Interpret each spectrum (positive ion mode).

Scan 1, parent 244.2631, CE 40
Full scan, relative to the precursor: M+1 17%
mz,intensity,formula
57.0701,11,C4H9+ (C11H25NO lost)
61.0640,1,C3H9O+ (C12H25N lost)
61.0660,1,
62.0602,14,C2H8NO+ (C13H26 lost)
71.0855,8,C5H11+ (C10H23NO lost)
85.1011,4,C6H13+ (C9H21NO lost)
226.1797,1,
226.2524,1,
244.2630,100,C15H34NO+ (precursor)
Call: C15H34NO+; most likely C15H33NO as [M+H]+. No structure assigned. Estimated probability 0.99. Elutes at 478 s.
Ranked candidates for C15H33NO [M+H]+: 2-(tridecan-2-ylamino)ethanol, CCCCCCCCCCCC(C)NCCO, p=0.16; something else, p=0.84

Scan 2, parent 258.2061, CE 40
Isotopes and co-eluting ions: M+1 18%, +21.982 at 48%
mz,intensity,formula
57.0701,7,C4H9+
69.0700,9,C5H9+ (C9H19NO3 lost)
72.0808,17,C4H10N+ (C10H18O3 lost)
81.0699,15,C6H9+ (C8H19NO3 lost)
83.0854,14,C6H11+ (C8H17NO3 lost)
90.0914,15,C4H12NO+ (C10H16O2 lost)
95.0854,8,C7H11+ (C7H17NO3 lost)
97.1012,8,C7H13+ (C7H15NO3 lost)
107.0855,13,C8H11+ (C6H17NO3 lost)
121.1012,7,C9H13+ (C5H15NO3 lost)
163.1479,17,C12H19+ (C2H9NO3 lost)
180.1745,16,C12H22N+ (C2H6O3 lost)
181.1590,10,C12H21O+ (C2H7NO2 lost)
226.1800,100,C13H24NO2+ (CH4O lost)
Call: C14H28NO3+; most likely C14H27NO3 as [M+H]+. No structure assigned. Likely class: Fatty Acyls. Estimated probability 0.95. Elutes at 471 s.
Ranked candidates for C14H27NO3 [M+H]+: COC(=O)CCCCCCCCCCCC(N)=O (in silico), p=0.09; 14-amino-14-oxotetradecanoic acid, NC(=O)CCCCCCCCCCCCC(=O)O (in silico), p=0.03; something else, p=0.88

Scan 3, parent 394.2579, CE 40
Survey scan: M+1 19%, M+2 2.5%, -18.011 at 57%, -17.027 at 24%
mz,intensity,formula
67.0543,10,C5H7+
79.0542,13,C6H7+
81.0335,24,C5H5O+
81.0699,11,C6H9+
85.0284,100,C4H5O2+
91.0542,16,C7H7+
93.0699,10,C7H9+
95.0854,7,C7H11+
105.0698,10,C8H9+
107.0855,6,C8H11+
109.1011,6,C8H13+
117.0699,7,C9H9+
121.1011,9,C9H13+
131.0854,10,C10H11+
Call: [M+H]+ of CAR 15:4;O, C22H35NO5 (rule-based lipid annotation). Elutes at 497 s.

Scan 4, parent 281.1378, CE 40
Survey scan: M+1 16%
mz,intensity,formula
57.0337,16,C3H5O+
61.0286,13,C2H5O2+
69.0335,47,C4H5O+
83.0491,16,C5H7O+ (C10H14O4 lost)
85.0284,21,C4H5O2+ (C11H16O3 lost)
91.0387,10,C3H7O3+ (C12H14O2 lost)
91.0542,16,C7H7+ (C8H14O5 lost)
105.0699,10,C8H9+ (C7H12O5 lost)
107.0854,100,C8H11+ (C7H10O5 lost)
109.0646,10,C7H9O+ (C8H12O4 lost)
111.0440,10,C6H7O2+ (C9H14O3 lost)
119.0855,11,C9H11+ (C6H10O5 lost)
129.0545,13,C6H9O3+ (C9H12O2 lost)
135.0803,94,C9H11O+ (C6H10O4 lost)
Call: Ion formula C15H21O5+; adduct and structure open. Estimated probability 1.00. Elutes at 476 s.
Ranked candidates for C15H22O6 [M+H-H2O]+: Cc1ccc(C2OC(CO)C(O)C(C(O)CO)O2)cc1C, p=0.27; Cc1ccc(C2OCC(O)C(C(O)C(O)CO)O2)cc1C, p=0.09; Cc1ccc(C2OCC(O)C(C(O)C(O)CO)O2)c(C)c1, p=0.07; something else, p=0.57

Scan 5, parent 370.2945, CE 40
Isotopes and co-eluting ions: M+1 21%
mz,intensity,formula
60.0809,7,C3H10N+
69.0699,2,
85.0284,100,C4H5O2+
144.1017,3,
311.2210,7,C18H31O4+ (C3H9N lost)
370.2943,54,C21H40NO4+ (precursor)
Call: Lipid: CAR 14:1 (C21H39NO4, [M+H]+). Elutes at 491 s.

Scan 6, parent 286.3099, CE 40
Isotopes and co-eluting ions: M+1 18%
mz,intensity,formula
57.0701,7,C4H9+
58.0653,1,
62.0602,5,C2H8NO+
71.0855,4,C5H11+
85.1012,1,
212.2371,11,C14H30N+ (C4H10O lost)
230.2475,52,C14H32NO+ (C4H8 lost)
286.3097,100,C18H40NO+ (precursor)
Call: Ion formula C18H40NO+; adduct and structure open. Estimated probability 1.00. Elutes at 479 s.

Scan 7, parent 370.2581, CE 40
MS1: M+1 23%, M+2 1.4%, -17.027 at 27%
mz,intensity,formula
67.0543,49,C5H7+
69.0701,29,C5H9+
79.0543,96,C6H7+
81.0336,49,C5H5O+
81.0700,47,C6H9+
85.0285,30,C4H5O2+
91.0542,100,C7H7+
93.0698,42,C7H9+
95.0490,33,C6H7O+
95.0856,60,C7H11+
105.0700,44,C8H9+
107.0856,46,C8H11+
131.0856,59,C10H11+
137.0598,41,C8H9O2+
Call: C20H36NO5+; most likely C20H32O5 as [M+NH4]+. No structure assigned. Estimated probability 0.90. Elutes at 481 s.
Ranked candidates for C20H32O5 [M+NH4]+: PGI2, CCCCCC(O)C=CC1C(O)CC2OC(=CCCCC(=O)O)CC21, p=0.11; Thromboxane A2, CCCCCC(O)C=CC1OC2CC(O2)C1CC=CCCCC(=O)O, p=0.07; something else, p=0.82

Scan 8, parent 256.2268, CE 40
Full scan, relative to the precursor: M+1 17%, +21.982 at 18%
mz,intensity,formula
55.0544,23,C4H7+
67.0543,52,C5H7+ (C10H23NO2 lost)
69.0699,56,C5H9+ (C10H21NO2 lost)
79.0542,18,C6H7+ (C9H23NO2 lost)
81.0698,78,C6H9+ (C9H21NO2 lost)
83.0855,39,C6H11+ (C9H19NO2 lost)
95.0855,100,C7H11+ (C8H19NO2 lost)
97.1011,36,C7H13+ (C8H17NO2 lost)
109.1011,41,C8H13+ (C7H17NO2 lost)
111.1168,21,C8H15+ (C7H15NO2 lost)
121.1012,23,C9H13+ (C6H17NO2 lost)
203.1794,40,C15H23+ (2 H2O + NH3 lost)
221.1897,25,C15H25O+ (H2O + NH3 lost)
256.2273,20,C15H30NO2+ (precursor)
Call: C15H30NO2+; most likely C15H26O2 as [M+NH4]+. No structure assigned. Estimated probability 0.88. Elutes at 482 s.

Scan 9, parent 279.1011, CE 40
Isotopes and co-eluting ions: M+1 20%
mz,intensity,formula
105.0334,9,C7H5O+ (C11H10O2 lost)
149.0233,27,C8H5O3+ (C10H10 lost)
152.0621,14,C12H8+•
165.0698,18,C13H9+ (C5H6O3 lost)
167.0854,95,C13H11+ (C5H4O3 lost)
177.0698,25,C14H9+ (C4H6O3 lost)
178.0777,35,C14H10+•
179.0854,18,C14H11+ (C4H4O3 lost)
194.0724,9,
195.0803,60,C14H11O+ (C4H4O2 lost)
205.0644,12,C15H9O+ (C3H6O2 lost)
223.0751,100,C15H11O2+ (C3H4O lost)
233.0594,20,C16H9O2+ (C2H6O lost)
251.0699,77,C16H11O3+ (C2H4 lost)
Call: Ion formula C18H15O3+; adduct and structure open. Estimated probability 1.00. Elutes at 487 s.

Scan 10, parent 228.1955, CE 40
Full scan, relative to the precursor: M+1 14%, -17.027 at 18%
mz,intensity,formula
55.0545,25,C4H7+ (C9H19NO2 lost)
67.0543,51,C5H7+ (C8H19NO2 lost)
69.0699,20,C5H9+ (C8H17NO2 lost)
71.0492,12,C4H7O+ (C9H19NO lost)
81.0699,56,C6H9+ (C7H17NO2 lost)
83.0855,32,C6H11+ (C7H15NO2 lost)
93.0698,14,C7H9+ (C6H17NO2 lost)
95.0855,100,C7H11+ (C6H15NO2 lost)
97.1011,18,C7H13+ (C6H13NO2 lost)
109.1012,57,C8H13+ (C5H13NO2 lost)
119.0855,13,C9H11+ (C4H15NO2 lost)
133.1012,12,C10H13+ (C3H13NO2 lost)
175.1481,46,C13H19+ (2 H2O + NH3 lost)
193.1588,21,C13H21O+ (H2O + NH3 lost)
Call: Ion formula C13H26NO2+; adduct and structure open. Likely class: Fatty Acyls. Estimated probability 0.99. Elutes at 481 s.

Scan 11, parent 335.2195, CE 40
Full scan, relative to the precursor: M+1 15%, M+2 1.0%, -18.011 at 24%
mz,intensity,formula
67.0542,2,C5H7+
79.0542,3,C6H7+
81.0699,2,C6H9+
91.0542,1,C7H7+
93.0698,2,C7H9+
95.0491,1,C6H7O+
95.0855,2,C7H11+
105.0698,2,C8H9+
107.0491,2,C7H7O+
121.0647,3,C8H9O+
191.1428,3,C13H19O+ (C5H13NaO3 lost)
299.2002,2,
317.2096,4,C18H30NaO3+ (H2O lost)
335.2185,100,C18H32NaO4+ (precursor)
Call: Ion formula C18H32NaO4+; adduct and structure open. This ion alone may not settle the call. Estimated probability 0.98. Elutes at 481 s.

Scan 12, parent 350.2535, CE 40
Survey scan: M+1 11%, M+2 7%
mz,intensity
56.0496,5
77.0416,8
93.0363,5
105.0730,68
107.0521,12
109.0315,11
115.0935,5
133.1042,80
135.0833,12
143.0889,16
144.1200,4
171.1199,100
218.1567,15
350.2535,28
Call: Unassigned. Elutes at 492 s.

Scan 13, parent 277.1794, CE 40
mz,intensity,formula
57.0701,20,C4H9+
67.0543,10,C5H7+
79.0542,13,C6H7+ (C11H18O3 lost)
81.0699,11,C6H9+ (C11H16O3 lost)
91.0542,8,C7H7+ (C10H18O3 lost)
93.0699,18,C7H9+ (C10H16O3 lost)
95.0855,8,C7H11+ (C10H14O3 lost)
105.0699,8,C8H9+ (C9H16O3 lost)
107.0855,10,C8H11+ (C9H14O3 lost)
119.0855,6,C9H11+ (C8H14O3 lost)
159.1168,6,C12H15+ (C5H10O3 lost)
179.1066,23,C11H15O2+ (C6H10O lost)
235.1689,87,C15H23O2+ (C2H2O lost)
277.1792,100,C17H25O3+ (precursor)
Call: Ion formula C17H25O3+; adduct and structure open. Estimated probability 1.00. Elutes at 500 s.

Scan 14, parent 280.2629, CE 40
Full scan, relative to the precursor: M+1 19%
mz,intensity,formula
55.0545,8,C4H7+
56.0497,9,C3H6N+
67.0543,9,C5H7+
69.0699,8,C5H9+
79.0542,5,C6H7+
81.0698,9,C6H9+ (C12H25NO lost)
82.0651,6,C5H8N+ (C13H26O lost)
83.0855,5,C6H11+ (C12H23NO lost)
93.0698,5,C7H9+ (C11H25NO lost)
95.0855,8,C7H11+ (C11H23NO lost)
109.1012,3,C8H13+ (C10H21NO lost)
250.2524,8,C17H32N+ (CH2O lost)
262.2524,8,C18H32N+ (H2O lost)
280.2628,100,C18H34NO+ (precursor)
Call: Ion formula C18H34NO+; adduct and structure open. Estimated probability 0.99. Elutes at 500 s.

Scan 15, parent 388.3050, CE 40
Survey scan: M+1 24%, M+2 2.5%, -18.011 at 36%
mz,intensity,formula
60.0809,8,C3H10N+
69.0699,2,
85.0283,100,C4H5O2+
103.0389,3,
144.1018,4,C7H14NO2+
145.0495,5,C6H9O4+
311.2206,2,
388.3046,80,C21H42NO5+ (precursor)
Call: Fragments are those of a acylcarnitine. Mass fits CAR 14:0;O, C21H41NO5, as [M+H]+. Elutes at 490 s.

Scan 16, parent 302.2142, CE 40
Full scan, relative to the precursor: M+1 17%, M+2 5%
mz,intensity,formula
67.0543,35,C5H7+
69.0699,22,C5H9+
81.0698,71,C6H9+
83.0855,19,C6H11+
95.0855,68,C7H11+
107.0855,15,C8H11+ (C8H21NO2S lost)
109.1011,48,C8H13+ (C8H19NO2S lost)
119.0855,19,C9H11+ (C7H21NO2S lost)
123.1168,16,C9H15+ (C7H17NO2S lost)
133.1011,22,C10H13+ (C6H19NO2S lost)
165.1637,100,C12H21+ (C4H11NO2S lost)
189.1637,75,C14H21+ (C2H11NO2S lost)
207.1742,47,C14H23O+ (C2H9NOS lost)
285.1877,23,C16H29O2S+ (NH3 lost)
Call: Ion formula probably C16H32NO2S+. Estimated probability 0.81. Elutes at 483 s.

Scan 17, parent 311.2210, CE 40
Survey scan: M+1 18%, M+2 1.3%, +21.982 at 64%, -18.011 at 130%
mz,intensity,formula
67.0543,6,C5H7+
71.0856,7,C5H11+
79.0542,5,C6H7+
81.0698,7,C6H9+
85.0283,3,
91.0541,4,
93.0698,4,
95.0856,6,C7H11+
99.0803,5,C6H11O+
105.0697,4,
165.1273,4,C11H17O+ (C7H14O3 lost)
184.0730,5,
275.2002,5,C18H27O2+ (2 H2O lost)
293.2105,100,C18H29O3+ (H2O lost)
Call: Ion formula C18H31O4+; adduct and structure open. Estimated probability 1.00. Elutes at 500 s.

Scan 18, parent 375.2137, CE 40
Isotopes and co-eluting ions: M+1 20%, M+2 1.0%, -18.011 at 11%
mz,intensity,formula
79.0542,1,C6H7+
91.0540,1,C7H7+
195.0626,4,C8H12NaO4+ (C12H20O lost)
208.9422,1,
235.0939,1,C11H16NaO4+ (C9H16O lost)
245.1148,1,C13H18NaO3+ (C7H14O2 lost)
375.2132,100,C20H32NaO5+ (precursor)
Call: Ion formula C20H32NaO5+; adduct and structure open. Estimated probability 0.96. Elutes at 480 s.
Ranked candidates for C20H32O5 [M+Na]+: Thromboxane A2, CCCCCC(O)C=CC1OC2CC(O2)C1CC=CCCCC(=O)O, p=0.26; something else, p=0.74

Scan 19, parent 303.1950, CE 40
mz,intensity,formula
79.0542,24,C6H7+
81.0699,27,C6H9+
91.0541,47,C7H7+
95.0854,32,C7H11+
105.0698,42,C8H9+ (C11H18O3 lost)
117.0696,26,C9H9+ (C10H18O3 lost)
119.0854,27,C9H11+ (C10H16O3 lost)
131.0854,44,C10H11+ (C9H16O3 lost)
133.1010,32,C10H13+ (C9H14O3 lost)
145.1012,46,C11H13+ (C8H14O3 lost)
173.1325,35,C13H17+ (C6H10O3 lost)
187.1481,90,C14H19+ (C5H8O3 lost)
285.1836,50,C19H25O2+ (H2O lost)
303.1947,100,C19H27O3+ (precursor)
Call: Ion formula C19H27O3+; adduct and structure open. Estimated probability 0.99. Elutes at 486 s.

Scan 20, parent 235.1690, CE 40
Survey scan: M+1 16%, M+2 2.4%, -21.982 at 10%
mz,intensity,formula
57.0701,26,C4H9+ (C11H14O2 lost)
91.0541,1,
95.0491,1,
123.0440,3,C7H7O2+ (C8H16 lost)
163.0750,1,
179.1065,31,C11H15O2+ (C4H8 lost)
219.1375,1,
235.1689,100,C15H23O2+ (precursor)
Call: Ion formula C15H23O2+; adduct and structure open. Estimated probability 1.00. Elutes at 498 s.

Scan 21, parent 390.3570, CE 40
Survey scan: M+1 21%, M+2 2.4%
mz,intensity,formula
57.0701,2,C4H9+
70.0651,9,C4H8N+
71.0855,1,
86.0963,2,C5H12N+
88.0757,3,C4H10NO+
102.0915,1,C5H12NO+
126.0219,5,
132.1018,5,C6H14NO2+
146.1174,5,C7H16NO2+
266.2849,1,
284.2941,9,C18H38NO+ (C4H10O3 lost)
328.3202,29,C20H42NO2+ (C2H6O2 lost)
372.3460,1,
390.3568,100,C22H48NO4+ (precursor)
Call: Ion formula C22H48NO4+; adduct and structure open. Likely class: Organonitrogen compounds. Estimated probability 0.94. Elutes at 499 s.

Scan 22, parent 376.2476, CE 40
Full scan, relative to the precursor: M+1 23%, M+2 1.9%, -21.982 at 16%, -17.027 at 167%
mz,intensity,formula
67.0543,69,C5H7+
79.0542,57,C6H7+
81.0335,37,C5H5O+
81.0698,54,C6H9+
91.0542,83,C7H7+
93.0699,49,C7H9+
95.0855,47,C7H11+
105.0698,74,C8H9+
117.0698,73,C9H9+
119.0856,47,C9H11+
129.0698,100,C10H9+
131.0856,72,C10H11+
141.0698,34,C11H9+
189.0909,45,C12H13O2+ (C10H21NO2 lost)
Call: Ion formula probably C22H34NO4+. Estimated probability 0.87. Elutes at 491 s.

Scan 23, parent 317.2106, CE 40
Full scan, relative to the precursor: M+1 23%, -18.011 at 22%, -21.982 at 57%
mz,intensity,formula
79.0542,21,C6H7+
81.0699,35,C6H9+
87.0441,31,C4H7O2+
91.0542,42,C7H7+
93.0699,21,C7H9+
105.0699,37,C8H9+
107.0492,21,C7H7O+
117.0700,29,C9H9+
119.0855,25,C9H11+ (C11H18O3 lost)
151.1116,31,C10H15O+ (C10H14O2 lost)
257.2666,21,
281.1897,20,C20H25O+ (2 H2O lost)
299.2001,52,C20H27O2+ (H2O lost)
317.2103,100,C20H29O3+ (precursor)
Call: Ion formula C20H29O3+; adduct and structure open. Estimated probability 1.00. Elutes at 471 s.

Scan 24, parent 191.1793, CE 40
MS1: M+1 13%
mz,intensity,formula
69.0699,7,C5H9+ (C9H14 lost)
79.0542,11,C6H7+ (C8H16 lost)
83.0854,15,C6H11+ (C8H12 lost)
91.0543,10,C7H7+ (C7H16 lost)
93.0699,14,C7H9+ (C7H14 lost)
105.0700,13,C8H9+ (C6H14 lost)
107.0855,27,C8H11+ (C6H12 lost)
119.0854,20,C9H11+ (C5H12 lost)
121.1012,32,C9H13+ (C5H10 lost)
131.0854,15,
133.1014,11,C10H13+ (C4H10 lost)
135.1168,100,C10H15+ (C4H8 lost)
149.1324,14,C11H17+ (C3H6 lost)
191.1793,29,C14H23+ (precursor)
Call: Ion formula C14H23+; adduct and structure open. Estimated probability 1.00. Elutes at 493 s.

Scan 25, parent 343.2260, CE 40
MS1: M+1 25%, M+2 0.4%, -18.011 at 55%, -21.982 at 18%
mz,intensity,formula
67.0543,44,C5H7+
79.0542,46,C6H7+
81.0698,32,C6H9+
91.0542,61,C7H7+
93.0698,40,C7H9+
105.0699,42,C8H9+
117.0700,39,C9H9+
129.0699,35,C10H9+
131.0852,36,C10H11+
143.0855,35,C11H11+
169.1012,38,C13H13+ (C9H18O3 lost)
307.2048,32,C22H27O+ (2 H2O lost)
325.2156,81,C22H29O2+ (H2O lost)
343.2258,100,C22H31O3+ (precursor)
Call: Ion formula C22H31O3+; adduct and structure open. Estimated probability 1.00. Elutes at 476 s.

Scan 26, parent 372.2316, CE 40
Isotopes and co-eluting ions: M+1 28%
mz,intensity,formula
70.0651,7,C4H8N+
72.0808,92,C4H10N+ (piece *CCN(C)C)
91.0542,3,C7H7+
129.0698,5,C10H9+
343.0807,5,
372.2311,100,C26H30NO+ (precursor)
Call: tamoxifen, C26H29NO, [M+H]+, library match (level 2). SMILES CCC(=C(c1ccccc1)c1ccc(OCCN(C)C)cc1)c1ccccc1. Elutes at 474 s.

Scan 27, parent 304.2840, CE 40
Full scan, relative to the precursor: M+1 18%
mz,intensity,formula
56.0497,5,C3H6N+
57.0701,3,C4H9+
58.0653,3,C3H8N+
71.0856,2,C5H11+
74.0600,6,C3H8NO+
85.1012,1,
86.0600,1,
88.0757,23,C4H10NO+
91.0542,1,
118.0862,5,C5H12NO2+ (C12H26O lost)
122.0811,4,C4H12NO3+ (C13H26 lost)
256.2630,32,C16H34NO+ (CH4O2 lost)
286.2733,2,C17H36NO2+ (H2O lost)
304.2838,100,C17H38NO3+ (precursor)
Call: Ion formula C17H38NO3+; adduct and structure open. Estimated probability 0.98. Elutes at 485 s.

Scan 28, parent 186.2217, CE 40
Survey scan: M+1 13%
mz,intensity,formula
57.0701,73,C4H9+ (C8H19N lost)
71.0856,52,C5H11+ (C7H17N lost)
85.1012,26,C6H13+ (C6H15N lost)
118.9674,2,
119.9751,2,
186.2216,100,C12H28N+ (precursor)
Call: Ion formula C12H28N+; adduct and structure open. Likely class: Organonitrogen compounds. Estimated probability 1.00. Elutes at 470 s.

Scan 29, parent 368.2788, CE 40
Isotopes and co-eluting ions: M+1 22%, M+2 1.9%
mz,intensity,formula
55.0545,3,
57.0337,2,
60.0809,11,C3H10N+
67.0543,4,
69.0700,3,
81.0698,6,C6H9+
83.0854,2,
85.0284,100,C4H5O2+
91.0541,2,
95.0855,6,C7H11+
109.1012,4,C8H13+
144.1018,4,C7H14NO2+
189.1637,4,C14H21+ (C7H17NO4 lost)
368.2784,64,C21H38NO4+ (precursor)
Call: Ion formula C21H38NO4+; adduct and structure open. Likely class: Fatty Acyls. Estimated probability 1.00. Elutes at 480 s.

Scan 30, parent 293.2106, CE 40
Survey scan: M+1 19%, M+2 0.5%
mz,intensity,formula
67.0543,2,C5H7+
79.0542,2,C6H7+
81.0699,2,C6H9+
93.0699,1,C7H9+
95.0491,3,C6H7O+ (C12H22O2 lost)
107.0490,2,C7H7O+ (C11H22O2 lost)
108.0569,1,C7H8O+•
109.0647,2,C7H9O+ (C11H20O2 lost)
121.0647,5,C8H9O+ (C10H20O2 lost)
151.1117,1,C10H15O+ (C8H14O2 lost)
165.1274,4,C11H17O+ (C7H12O2 lost)
177.1272,1,C12H17O+ (C6H12O2 lost)
275.1999,1,C18H27O2+ (H2O lost)
293.2104,100,C18H29O3+ (precursor)
Call: Ion formula C18H29O3+; adduct and structure open. Estimated probability 1.00. Elutes at 500 s.

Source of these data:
Organism or sample type: Homo sapiens
Acquired on: Thermo Q Exactive HF-X Orbitrap
Sample metadata: method: reversed phase C18, positive mode; treatment: beta-glucan; material: monocytes (cultured cells); chromatography: Reversed phase; ACQUITY UPLC BEH C18 (100 x 2.1mm,1.7um); sample source: Cultured cells
Title: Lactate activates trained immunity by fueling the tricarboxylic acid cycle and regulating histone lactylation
